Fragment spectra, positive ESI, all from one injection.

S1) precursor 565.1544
409.091:100 427.102:96[C22H19O9+ (loss of C4H10O5)] 379.080:69 511.122:61[C26H23O11+ (loss of 3 H2O)] 391.080:54 325.070:40[C18H13O6+] 481.112:34[C25H21O10+ (loss of CH8O4)] 529.134:33[C26H25O12+ (loss of 2 H2O)] 349.070:31 397.091:29[C21H17O8+ (loss of C5H12O6)] 493.111:26[C26H21O10+ (loss of H8O4)] 499.121:23[C25H23O11+ (loss of CH6O3)] 433.091:22[C24H17O8+ (loss of C2H12O6)] 337.069:20[C19H13O6+]
Result: [M+H]+ of Isoschaftoside (C26H28O14); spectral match. O=c1cc(-c2ccc(O)cc2)oc2c(C3OC(CO)C(O)C(O)C3O)c(O)c(C3OCC(O)C(O)C3O)c(O)c12. Retention 3.7 min.

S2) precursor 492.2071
115.039:100[C5H7O3+] 133.049:100[C5H9O4+] 181.085:82[C10H13O3+] 97.029:40[C5H5O2+] 87.044:37[C4H7O2+] 312.217:35[C17H30NO4+ (loss of C4H4O8)] 163.075:34[C10H11O2+] 205.086:30[C12H13O3+] 259.097:27[C15H15O4+] 330.228:26[C17H32NO5+ (loss of C4H2O7)] 85.029:24[C4H5O2+] 150.076:23[C5H12NO4+] 277.106:22 69.034:22[C4H5O+]
Result: Ion formula C21H34NO12+; adduct and structure open. Class: Organooxygen compounds. (p = 1.00). Retention 3.7 min.

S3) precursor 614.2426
255.101:100[C16H15O3+] 123.044:73[C7H7O2+] 149.059:50[C9H9O2+] 85.029:33[C4H5O2+] 145.049:29[C6H9O4+] 273.112:19[C16H17O4+] 107.049:15[C7H7O+] 127.039:14 237.091:12[C16H13O2+] 137.060:11[C8H9O2+] 97.029:9[C5H5O2+] 135.044:7[C8H7O2+] 163.060:6[C6H11O5+] 263.092:4[C14H15O5+]
Result: Likely formula C28H36O14 ([M+NH4]+, ion C28H40NO14+). (p = 0.96). Retention 3.7 min.

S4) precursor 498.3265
336.274:100[C17H38NO5+ (loss of C6H10O5)] 498.326:65[C23H48NO10+ precursor] 318.263:60[C17H36NO4+ (loss of C6H12O6)] 300.252:24[C17H34NO3+ (loss of C6H14O7)] 282.242:11 192.065:10[C10H10NO3+] 480.316:8[C23H46NO9+ (loss of H2O)] 85.029:6[C4H5O2+] 378.284:5[C19H40NO6+ (loss of C4H8O4)] 360.275:4[C19H38NO5+ (loss of C4H10O5)]
Result: Likely formula C23H47NO10 ([M+H]+, ion C23H48NO10+). (p = 0.96). Retention 3.7 min.

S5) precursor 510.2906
312.216:100[C17H30NO4+ (loss of C6H14O7)] 330.227:81[C17H32NO5+ (loss of C6H12O6)] 348.237:62[C17H34NO6+ (loss of C6H10O5)] 294.206:52 199.096:31[C10H15O4+] 181.086:23[C10H13O3+] 100.040:19[C4H6NO2+] 115.039:12[C5H7O3+] 132.065:11[C5H10NO3+] 85.029:11[C4H5O2+] 133.050:11[C5H9O4+] 337.174:9 348.273:9[C18H38NO5+ (loss of C5H6O6)] 69.034:8[C4H5O+]
Result: Ion formula C23H44NO11+; adduct and structure open. (p = 0.99). Retention 3.7 min.

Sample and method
Sample origin: Ruscus aculeatus
Instrument: Orbitrap Fusion
Material: stem
Setting: botanical garden, adult live plants
Dataset: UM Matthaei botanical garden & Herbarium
